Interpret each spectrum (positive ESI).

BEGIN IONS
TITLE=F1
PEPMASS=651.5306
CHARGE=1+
91.0543 81 C7H7+
93.0699 61 C7H9+
95.0855 98 C7H11+
97.1012 34 C7H13+
105.0699 55 C8H9+
107.0855 32 C8H11+
109.1012 62 C8H13+
117.0699 55 C9H9+
119.0855 61 C9H11+
121.1011 23 C9H13+
123.1167 32 C9H15+
129.0698 26 C10H9+
131.0854 73 C10H11+
133.1011 36 C10H13+
143.0854 24 C11H11+
145.1011 47 C11H13+
159.1167 28 C12H15+
651.5346 100 precursor
END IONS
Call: Ion C43H71O4+, likely [M+H-H2O]+ of C43H72O5; structure open. Class: Glycerolipids. (p = 0.95). tR 55.5 min.

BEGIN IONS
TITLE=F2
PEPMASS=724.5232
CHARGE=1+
91.0541 11 C7H7+
93.0698 9 C7H9+
95.0854 12 C7H11+
105.0698 10 C8H9+
107.0854 10 C8H11+
117.0697 7 C9H9+
119.0853 19 C9H11+
121.1010 11 C9H13+
129.0544 14 C6H9O3+
131.0853 9 C10H11+
133.1010 14 C10H13+
147.1166 7 C11H15+
171.1165 7 C13H15+
203.1790 23 C15H23+
266.2838 22 C18H36N+
269.2260 10 C20H29+
361.2729 100 C23H37O3+
364.2602 42 C18H39NO4P+
END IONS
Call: The ion is C41H75NO7P+. Class: Glycerophospholipids. (p = 1.00). tR 54.7 min.

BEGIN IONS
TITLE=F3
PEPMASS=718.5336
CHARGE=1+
95.0854 12 C7H11+
97.1010 6 C7H13+
109.1009 9 C8H13+
111.1166 2
121.1009 3
123.1165 5 C9H15+
135.1165 4
137.1321 2
149.1321 2
165.1633 2
239.2363 7 C16H31O+
247.2413 3
265.2519 10 C18H33O+
282.2786 3
308.2943 3
313.2729 3
339.2887 3
577.5180 100 C37H69O4+
END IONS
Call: Lipid: PE 34:1 (C39H76NO8P, [M+H]+). tR 55.3 min.

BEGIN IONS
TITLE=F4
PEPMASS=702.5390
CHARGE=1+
95.0855 4 C7H11+
97.1012 2
109.1011 3
123.1166 2
239.2366 2
257.2471 5 C16H33O2+
266.2838 2
292.2995 6 C20H38N+
313.2732 100 C19H37O3+
339.2890 35 C21H39O3+
364.2604 6 C18H39NO4P+
390.2761 15 C20H41NO4P+
END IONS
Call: The ion is C39H77NO7P+. Class: Glycerophospholipids. (p = 0.99). tR 57.1 min.

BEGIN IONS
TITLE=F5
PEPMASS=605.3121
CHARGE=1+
147.1166 4
159.0802 11 C11H11O+
193.0410 8
197.1320 4
213.1634 12 C16H21+
215.1427 28 C15H19O+
223.0515 26 C11H12O3P+
241.0620 8
243.1739 10 C17H23O+
271.2053 57 C19H27O+
279.1141 100 C15H20O3P+
281.1295 4
297.1245 15
335.1764 42 C19H28O3P+
343.0852 9
361.0958 6
493.1895 7
605.3147 44 precursor
END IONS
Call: [M+H]+ of Bis (2,4-di-tert-butylphenyl) pentaerythritol diphosphite (C33H50O6P2); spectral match. CC(C)(C)c1ccc(OP2OCC3(CO2)COP(Oc2ccc(C(C)(C)C)cc2C(C)(C)C)OC3)c(C(C)(C)C)c1. tR 57.2 min.

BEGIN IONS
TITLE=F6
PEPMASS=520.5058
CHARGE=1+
95.0855 2
121.1012 1
252.2684 13 C17H34N+
256.2632 2
264.2683 100 C18H34N+
282.2789 16 C18H36NO+
END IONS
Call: Level 3: Cer 18:1;O2/16:0 | C34H67NO3 | [M+H-H2O]+. tR 55.6 min.

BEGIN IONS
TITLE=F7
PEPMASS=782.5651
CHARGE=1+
95.0853 2
109.1011 1
119.0854 1
124.9995 2
146.9813 18 C2H5NaO4P+
184.0727 100
264.2666 1
358.3091 1
577.5178 6
599.4996 10
641.5480 13 C40H74NaO4+
723.4913 3
782.5692 8 precursor
END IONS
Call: The ion is C42H82NNaO8P+. Class: Glycerophospholipids. (p = 0.97). tR 56.8 min.

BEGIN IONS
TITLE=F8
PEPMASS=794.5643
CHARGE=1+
91.0544 5 C7H7+
93.0698 4
95.0856 9 C7H11+
105.0699 4 C8H9+
109.1015 8 C8H13+
117.0697 5 C9H9+
119.0850 6 C9H11+
121.1007 4
131.0850 7 C10H11+
133.1016 4 C10H13+
159.1164 4
184.0731 12 C5H15NO4P+
201.1629 5 C15H21+
341.3035 4 C21H41O3+
356.2915 4
367.3198 12 C23H43O3+
627.5103 4
653.5485 100 C43H73O4+
END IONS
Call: The ion is C45H81NO8P+. Class: Glycerophospholipids. (p = 1.00). tR 56.5 min.

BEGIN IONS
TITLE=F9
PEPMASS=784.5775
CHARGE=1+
95.0854 7 C7H11+
97.1010 3
109.1010 5 C8H13+
111.1166 1
123.1166 3
137.1322 1
146.9814 100 C2H5NaO4P+
184.0731 2
239.2364 3
267.2673 1
441.2367 5 C21H39NaO6P+
469.2674 2
478.3276 1
579.5336 27
601.5150 13
725.5065 1
END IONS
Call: Ion formula probably C42H84NNaO8P+. Class: Glycerophospholipids. (p = 0.63). tR 57.0 min.

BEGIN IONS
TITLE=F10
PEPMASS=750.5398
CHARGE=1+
91.0541 15 C7H7+
93.0698 14 C7H9+
95.0854 17 C7H11+
105.0698 13 C8H9+
107.0854 13 C8H11+
119.0854 22 C9H11+
121.1010 14 C9H13+
129.0544 14 C6H9O3+
131.0853 11 C10H11+
133.1010 16 C10H13+
184.0729 10 C5H15NO4P+
203.1790 21 C15H23+
269.2259 10 C20H29+
292.2994 21 C20H38N+
361.2729 100 C23H37O3+
364.2602 11 C18H39NO4P+
387.2887 56 C25H39O3+
390.2759 42 C20H41NO4P+
END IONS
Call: The ion is C43H77NO7P+. Class: Glycerophospholipids. (p = 1.00). tR 55.0 min.

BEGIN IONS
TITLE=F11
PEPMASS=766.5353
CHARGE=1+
91.0541 8 C7H7+
93.0697 6 C7H9+
95.0854 16 C7H11+
97.1010 5 C7H13+
105.0697 7 C8H9+
107.0852 6 C8H11+
109.1010 10 C8H13+
117.0695 5 C9H9+
119.0852 11 C9H11+
121.1008 8 C9H13+
131.0852 6 C10H11+
133.1008 7 C10H13+
135.1165 6 C10H15+
147.1165 5 C11H15+
203.1788 9 C15H23+
265.2517 7 C18H33O+
339.2885 47 C21H39O3+
625.5176 100 C41H69O4+
END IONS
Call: phosphatidylethanolamine; PE 38:5; C43H76NO8P; [M+H]+. tR 53.1 min.

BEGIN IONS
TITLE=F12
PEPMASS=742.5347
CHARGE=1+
93.0698 4
95.0854 16 C7H11+
97.1010 6 C7H13+
109.1009 11 C8H13+
111.1166 3
121.1009 9 C9H13+
123.1165 7 C9H15+
135.1165 9 C10H15+
149.1321 5 C11H17+
184.0729 17 C5H15NO4P+
247.2410 4
263.2364 9 C18H31O+
265.2519 12 C18H33O+
306.2784 5 C20H36NO+
308.2942 4
337.2730 4
339.2887 4 C21H39O3+
601.5177 100 C39H69O4+
END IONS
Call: The ion is C41H77NO8P+. Class: Glycerophospholipids. (p = 1.00). tR 53.8 min.

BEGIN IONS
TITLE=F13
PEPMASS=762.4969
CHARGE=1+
120.9658 17
145.9973 3
164.0078 52 C2H8NNaO4P+
184.0728 30
185.0766 4
186.0772 3
313.2728 6 C19H37O3+
415.2207 2
433.2310 1
463.2211 4 C23H37NaO6P+
577.5181 4
599.5022 21
621.4834 100 C39H66NaO4+
639.4935 3
719.4600 31 C39H69NaO8P+
762.5024 13 precursor
END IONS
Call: The ion is C41H74NNaO8P+. Class: Glycerophospholipids. (p = 0.94). tR 52.9 min.

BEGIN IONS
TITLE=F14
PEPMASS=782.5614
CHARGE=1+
95.0854 2
97.1011 1
109.1008 2
123.1161 1
146.9814 100 C2H5NaO4P+
184.0725 2
239.2368 1
265.2518 3
441.2359 2
467.2536 3
577.5178 38
599.4996 46
723.4914 9 C39H73NaO8P+
782.5706 2 precursor
END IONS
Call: [M+Na]+ of PC 34:1, C42H82NO8P. (p = 0.97). tR 54.4 min.

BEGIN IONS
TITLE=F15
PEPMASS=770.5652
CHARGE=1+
93.0698 4 C7H9+
95.0854 12 C7H11+
97.1010 5 C7H13+
105.9622 3
107.0857 6 C8H11+
109.1009 11 C8H13+
121.1006 4
163.1478 6 C12H19+
175.1515 3
184.0728 28 C5H15NO4P+
207.1255 3
267.2679 5 C18H35O+
283.7329 3
289.2517 5 C20H33O+
332.2932 7 C22H38NO+
341.3026 5
629.5482 100 C41H73O4+
684.3721 3
END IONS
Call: The ion is C43H81NO8P+. Class: Glycerophospholipids. (p = 1.00). tR 57.4 min.

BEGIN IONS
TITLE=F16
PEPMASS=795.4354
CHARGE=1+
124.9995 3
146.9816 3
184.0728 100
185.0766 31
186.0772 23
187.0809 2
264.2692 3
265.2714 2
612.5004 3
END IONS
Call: Unknown. tR 53.4 min.

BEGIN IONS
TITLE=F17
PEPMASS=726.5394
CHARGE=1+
95.0854 3
97.1011 2
109.1010 2
121.1008 2
123.1167 1
135.1165 2
149.1320 1
247.2419 2
265.2516 2
290.2836 3
292.2991 1
330.2775 1
337.2729 45 C21H37O3+
339.2886 100 C21H39O3+
362.2760 1
388.2602 18 C20H39NO4P+
390.2756 8 C20H41NO4P+
585.5224 13 C39H69O3+
END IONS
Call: Ion C41H77NO7P+, likely [M+H]+ of C41H76NO7P; structure open. Class: Glycerophospholipids. (p = 0.96). tR 55.6 min.

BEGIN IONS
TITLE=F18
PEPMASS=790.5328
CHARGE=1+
262.1998 29 C13H28NO4+
264.2482 21
266.3214 1
366.3152 1
593.5316 1
598.6733 2
605.6530 6
610.5912 100 C42H76NO+
611.3688 4
612.7123 11
628.6228 41
629.3633 1
649.5151 34
747.3481 2
END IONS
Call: [M+H]+ of PE 40:7, C45H76NO8P (rule-based lipid annotation). tR 53.3 min.

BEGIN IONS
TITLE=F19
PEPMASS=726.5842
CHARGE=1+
95.0854 1
109.1010 1
121.1010 1
135.1165 1
247.2415 1
252.2681 20 C17H34N+
264.2681 100 C18H34N+
266.2840 2
282.2786 11 C18H36NO+
300.2891 3
534.5242 2
546.5237 9 C36H68NO2+
548.5397 4 C36H70NO2+
564.5341 2
END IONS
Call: Level 3: HexCer 18:1;O2/18:1 | C42H79NO8 | [M+H]+. tR 54.5 min.

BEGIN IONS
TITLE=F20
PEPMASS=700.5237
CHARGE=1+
95.0854 10 C7H11+
97.1010 5 C7H13+
109.1009 8 C8H13+
121.1010 4
123.1166 5 C9H15+
135.1164 4 C10H15+
257.2471 5 C16H33O2+
263.2362 3
266.2838 7 C18H36N+
290.2836 6 C20H36N+
292.2992 4
311.2573 48 C19H35O3+
313.2729 100 C19H37O3+
337.2728 89 C21H37O3+
339.2885 7 C21H39O3+
364.2601 15 C18H39NO4P+
388.2603 13 C20H39NO4P+
390.2754 8 C20H41NO4P+
END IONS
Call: Ion C39H75NO7P+, likely [M+H]+ of C39H74NO7P; structure open. Class: Glycerophospholipids. (p = 0.98). tR 55.1 min.

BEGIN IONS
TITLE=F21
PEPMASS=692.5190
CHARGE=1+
95.0854 16 C7H11+
97.1011 5 C7H13+
109.1010 12 C8H13+
111.1166 2
123.1166 7 C9H15+
125.1321 2
137.1319 4 C10H17+
151.1476 2
165.1636 1
184.0725 1
221.2256 2
239.2363 16 C16H31O+
282.2784 8 C18H36NO+
313.2728 8 C19H37O3+
551.5024 100 C35H67O4+
END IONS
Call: Fragments are those of a phosphatidylethanolamine. Mass fits PE 32:0, C37H74NO8P, as [M+H]+. tR 55.0 min.

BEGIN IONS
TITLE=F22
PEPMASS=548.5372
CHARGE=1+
95.0854 2
121.1008 1
252.2679 12 C17H34N+
264.2680 100 C18H34N+
282.2785 17 C18H36NO+
284.2946 2
END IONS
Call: ceramide; Cer 18:1;O2/18:0; C36H71NO3; [M+H-H2O]+. tR 55.6 min.

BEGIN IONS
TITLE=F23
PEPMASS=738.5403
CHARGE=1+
91.0541 16 C7H7+
93.0697 13 C7H9+
95.0854 15 C7H11+
105.0697 14 C8H9+
107.0853 10 C8H11+
117.0696 8 C9H9+
119.0853 23 C9H11+
121.1010 14 C9H13+
129.0543 18 C6H9O3+
131.0852 11 C10H11+
133.1009 16 C10H13+
147.1165 9 C11H15+
157.1009 8 C12H13+
203.1789 26 C15H23+
269.2259 12 C20H29+
280.2992 27 C19H38N+
361.2728 100 C23H37O3+
378.2759 49 C19H41NO4P+
END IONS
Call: The ion is C42H77NO7P+. Class: Glycerophospholipids. (p = 1.00). tR 56.5 min.

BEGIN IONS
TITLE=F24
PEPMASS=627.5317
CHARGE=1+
91.0542 39 C7H7+
93.0699 23 C7H9+
95.0855 64 C7H11+
97.1011 19 C7H13+
105.0698 34 C8H9+
107.0855 14 C8H11+
109.1011 33 C8H13+
117.0698 14 C9H9+
119.0854 44 C9H11+
121.1011 16 C9H13+
123.1167 17 C9H15+
131.0853 15 C10H11+
133.1010 33 C10H13+
147.1167 15 C11H15+
203.1791 26 C15H23+
341.3044 100 C21H41O3+
395.3157 11 C24H43O4+
627.5343 17 precursor
END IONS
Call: Ion C41H71O4+, likely [M+H-H2O]+ of C41H72O5; structure open. Class: Glycerolipids. (p = 0.95). tR 56.1 min.

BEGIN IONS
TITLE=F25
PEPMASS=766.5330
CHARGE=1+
91.0541 7 C7H7+
93.0697 6 C7H9+
95.0854 15 C7H11+
105.0697 7 C8H9+
109.1010 9 C8H13+
117.0695 5 C9H9+
119.0853 9 C9H11+
121.1009 5 C9H13+
131.0852 7 C10H11+
133.1009 6 C10H13+
184.0729 25 C5H15NO4P+
185.0765 5
186.0772 7
203.1788 6 C15H23+
239.2362 5 C16H31O+
313.2730 8 C19H37O3+
341.3039 18 C21H41O3+
625.5179 100 C41H69O4+
END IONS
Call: The ion is C43H77NO8P+. Class: Glycerophospholipids. (p = 1.00). tR 54.4 min.

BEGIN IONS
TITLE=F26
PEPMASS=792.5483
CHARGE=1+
91.0540 8 C7H7+
93.0697 5 C7H9+
95.0854 10 C7H11+
97.1011 6 C7H13+
105.0695 6 C8H9+
109.1010 6 C8H13+
117.0698 4 C9H9+
119.0853 5 C9H11+
120.9657 13
131.0849 6 C10H11+
133.1008 4
145.1008 4 C11H13+
164.0078 21
341.3032 11 C21H41O3+
629.5400 10
650.5176 4
651.5286 100
749.4985 5
END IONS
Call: Level 3: PE 40:6 | C45H78NO8P | [M+H]+. tR 56.3 min.

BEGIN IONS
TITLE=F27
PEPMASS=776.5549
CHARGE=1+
91.0541 10 C7H7+
93.0697 10 C7H9+
95.0853 8 C7H11+
105.0696 8 C8H9+
107.0854 7 C8H11+
117.0695 5 C9H9+
119.0851 9 C9H11+
120.9656 5
131.0852 7 C10H11+
133.1008 7 C10H13+
145.1007 5 C11H13+
164.0079 5
184.0729 9 C5H15NO4P+
198.0883 10 C6H17NO4P+
294.3145 23 C20H40N+
312.3258 4 C20H42NO+
385.2727 100 C25H37O3+
392.2914 27 C20H43NO4P+
END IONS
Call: The ion is C45H79NO7P+. Class: Glycerophospholipids. (p = 1.00). tR 57.0 min.

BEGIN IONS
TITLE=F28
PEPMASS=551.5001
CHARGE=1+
93.0698 1
95.0854 86 C7H11+
97.1010 29 C7H13+
99.0799 2
109.1009 66 C8H13+
111.1167 9 C8H15+
123.1165 35 C9H15+
125.1322 5 C9H17+
137.1320 14 C10H17+
151.1478 6 C11H19+
165.1634 4 C12H21+
179.1788 1
221.2259 7 C16H29+
239.2362 31 C16H31O+
270.2434 1
459.4785 1
532.5355 1
551.5023 100 precursor
END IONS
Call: The ion is C35H67O4+. Class: Glycerolipids. (p = 1.00). tR 55.2 min.

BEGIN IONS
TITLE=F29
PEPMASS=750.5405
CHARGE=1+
91.0541 11 C7H7+
93.0698 13 C7H9+
95.0854 12 C7H11+
105.0697 11 C8H9+
107.0854 9 C8H11+
119.0853 14 C9H11+
121.1010 10 C9H13+
131.0852 10 C10H11+
133.1009 10 C10H13+
145.1008 7 C11H13+
147.1165 6 C11H15+
184.0729 49 C5H15NO4P+
185.0767 8
266.2837 17 C18H36N+
359.2572 13 C23H35O3+
361.2729 7 C23H37O3+
364.2602 25 C18H39NO4P+
387.2885 100 C25H39O3+
END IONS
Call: The ion is C43H77NO7P+. Class: Glycerophospholipids. (p = 1.00). tR 56.1 min.

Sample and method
Organism: Mus musculus
MS platform: LTQ Orbitrap Velos
Preparation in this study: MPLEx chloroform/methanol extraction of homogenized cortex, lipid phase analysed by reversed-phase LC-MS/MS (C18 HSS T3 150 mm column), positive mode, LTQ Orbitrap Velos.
Material: brain cortex
Extract: MPLEx chloroform/methanol, lipid phase
Method: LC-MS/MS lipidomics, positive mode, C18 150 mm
Time: 1 days
Treatment: wild-type West Nile virus
Strain: C57BL/6J
Dataset: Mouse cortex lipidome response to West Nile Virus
